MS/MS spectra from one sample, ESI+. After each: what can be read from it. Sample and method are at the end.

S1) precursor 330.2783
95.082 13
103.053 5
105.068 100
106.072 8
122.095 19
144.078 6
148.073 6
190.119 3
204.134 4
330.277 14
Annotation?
Composition C22H36NO+; not identified further. Retention time: 607 s.
Peak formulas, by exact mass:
103.053 C8H7+
105.068 C8H9+
122.095 C8H12N+
144.078 C10H10N+ loss of C12H26O
148.073 C9H10NO+ loss of C13H26
330.277 C22H36NO+ (precursor)

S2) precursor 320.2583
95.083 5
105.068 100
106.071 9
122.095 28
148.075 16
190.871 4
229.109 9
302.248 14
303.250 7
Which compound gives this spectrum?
C20H34NO2+; most likely C20H33NO2 as [M+H]+. No structure assigned. Likely class: Fatty Acyls. Retention time: 621 s.
Peak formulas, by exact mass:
95.083 C7H11+
105.068 C8H9+
122.095 C8H12N+ loss of C12H22O2
148.075 C9H10NO+ loss of C11H24O
302.248 C20H32NO+ loss of H2O

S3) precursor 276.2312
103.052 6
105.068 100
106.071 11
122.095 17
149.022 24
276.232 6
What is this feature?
Composition C18H30NO+; not identified further. Likely class: Fatty Acyls. Retention time: 635 s.
Peak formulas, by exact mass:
103.052 C8H7+ loss of C10H23NO
105.068 C8H9+ loss of C10H21NO
122.095 C8H12N+ loss of C10H18O
276.232 C18H30NO+ (precursor)

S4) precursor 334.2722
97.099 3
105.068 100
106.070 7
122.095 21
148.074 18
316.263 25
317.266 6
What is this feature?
C21H36NO2+; most likely C21H35NO2 as [M+H]+. No structure assigned. Likely class: Fatty Acyls. Retention time: 648 s.
Peak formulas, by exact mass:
105.068 C8H9+
122.095 C8H12N+
148.074 C9H10NO+ loss of C12H26O
316.263 C21H34NO+ loss of H2O
Candidates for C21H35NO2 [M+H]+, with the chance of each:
CCCCCCCCCCC(O)CC(=O)NCCc1ccccc1 (in silico), p=0.12
not listed, p=0.88

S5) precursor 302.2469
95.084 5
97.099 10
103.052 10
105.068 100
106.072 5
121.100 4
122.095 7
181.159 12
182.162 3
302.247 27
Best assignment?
Composition C20H32NO+; not identified further. Likely class: Fatty Acyls. Retention time: 687 s.
Peak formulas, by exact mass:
95.084 C7H11+
97.099 C7H13+
103.052 C8H7+ loss of C12H25NO
105.068 C8H9+ loss of C12H23NO
122.095 C8H12N+ loss of C12H20O
181.159 C12H21O+ loss of C8H11N
302.247 C20H32NO+ (precursor)

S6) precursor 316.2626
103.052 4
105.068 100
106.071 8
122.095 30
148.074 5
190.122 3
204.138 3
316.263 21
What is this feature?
Composition C21H34NO+; not identified further. Likely class: Fatty Acyls. Retention time: 696 s.
Peak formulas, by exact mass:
105.068 C8H9+
122.095 C8H12N+ loss of C13H22O
148.074 C9H10NO+ loss of C12H24
316.263 C21H34NO+ (precursor)

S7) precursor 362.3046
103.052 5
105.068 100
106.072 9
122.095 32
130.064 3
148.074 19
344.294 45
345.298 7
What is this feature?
Composition C23H40NO2+; not identified further. Likely class: Fatty Acyls. Retention time: 717 s.
Peak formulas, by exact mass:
103.052 C8H7+
105.068 C8H9+
122.095 C8H12N+
148.074 C9H10NO+
344.294 C23H38NO+ loss of H2O

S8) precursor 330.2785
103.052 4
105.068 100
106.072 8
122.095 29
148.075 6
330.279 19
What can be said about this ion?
Composition C22H36NO+; not identified further. Retention time: 725 s.
Peak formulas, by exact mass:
103.052 C8H7+
105.068 C8H9+
122.095 C8H12N+
148.075 C9H10NO+ loss of C13H26
330.279 C22H36NO+ (precursor)

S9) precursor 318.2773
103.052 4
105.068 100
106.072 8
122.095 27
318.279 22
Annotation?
Composition C21H36NO+; not identified further. Likely class: Fatty Acyls. Retention time: 731 s.
Peak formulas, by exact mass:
105.068 C8H9+
122.095 C8H12N+ loss of C13H24O
318.279 C21H36NO+ (precursor)

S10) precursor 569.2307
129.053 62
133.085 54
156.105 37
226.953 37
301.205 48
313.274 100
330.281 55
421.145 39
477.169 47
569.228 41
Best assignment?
No confident match or formula. Retention time: 753 s.

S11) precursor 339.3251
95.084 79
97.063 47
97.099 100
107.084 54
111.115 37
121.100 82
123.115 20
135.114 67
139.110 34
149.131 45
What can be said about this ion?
Composition C22H43O2+; not identified further. Retention time: 781 s.
Peak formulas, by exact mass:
95.084 C7H11+
97.063 C6H9O+
97.099 C7H13+
107.084 C8H11+
111.115 C8H15+
121.100 C9H13+
123.115 C9H15+
135.114 C10H15+
139.110 C9H15O+
149.131 C11H17+ loss of C11H26O2

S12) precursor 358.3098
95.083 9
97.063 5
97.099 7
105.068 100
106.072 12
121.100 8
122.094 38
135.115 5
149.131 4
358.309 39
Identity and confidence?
C24H40NO+; most likely C24H39NO as [M+H]+. No structure assigned. Retention time: 781 s.
Peak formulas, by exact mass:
95.083 C7H11+
97.063 C6H9O+
97.099 C7H13+
105.068 C8H9+
121.100 C9H13+
122.094 C8H12N+
135.115 C10H15+
149.131 C11H17+
358.309 C24H40NO+ (precursor)

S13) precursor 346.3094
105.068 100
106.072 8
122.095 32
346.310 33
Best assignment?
C23H40NO+; most likely C23H39NO as [M+H]+. No structure assigned. Likely class: Fatty Acyls. Retention time: 789 s.
Peak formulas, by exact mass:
105.068 C8H9+
122.095 C8H12N+
346.310 C23H40NO+ (precursor)
Candidates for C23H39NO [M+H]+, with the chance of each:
N-(2-phenylethyl)pentadecanamide, CCCCCCCCCCCCCCC(=O)NCCc1ccccc1, p=0.05
not listed, p=0.95

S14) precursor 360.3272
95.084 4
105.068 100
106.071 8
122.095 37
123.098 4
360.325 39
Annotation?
C24H42NO+; most likely C24H41NO as [M+H]+. No structure assigned. Likely class: Fatty Acyls. Retention time: 824 s.
Peak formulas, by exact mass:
95.084 C7H11+
105.068 C8H9+
122.095 C8H12N+
360.325 C24H42NO+ (precursor)
Candidates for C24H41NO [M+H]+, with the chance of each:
C16 0 N-Acyl 2-phenylethylamine, CCCCCCCCCCCCCCCC(=O)NCCc1ccccc1, p=0.30
not listed, p=0.70

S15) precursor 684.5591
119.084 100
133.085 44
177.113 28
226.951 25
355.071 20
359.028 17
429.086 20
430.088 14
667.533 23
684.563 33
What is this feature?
Composition C36H78NO10+; not identified further. Likely class: Organooxygen compounds. Retention time: 881 s.
Peak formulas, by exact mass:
119.084 C9H11+
667.533 C36H75O10+ loss of NH3
684.563 C36H78NO10+ (precursor)

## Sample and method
Species: Xenorhabdus
MS platform: impact
Preparation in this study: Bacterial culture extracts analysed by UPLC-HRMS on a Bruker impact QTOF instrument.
Dataset: Xenorhabdus Photorhabdus GoetheUni
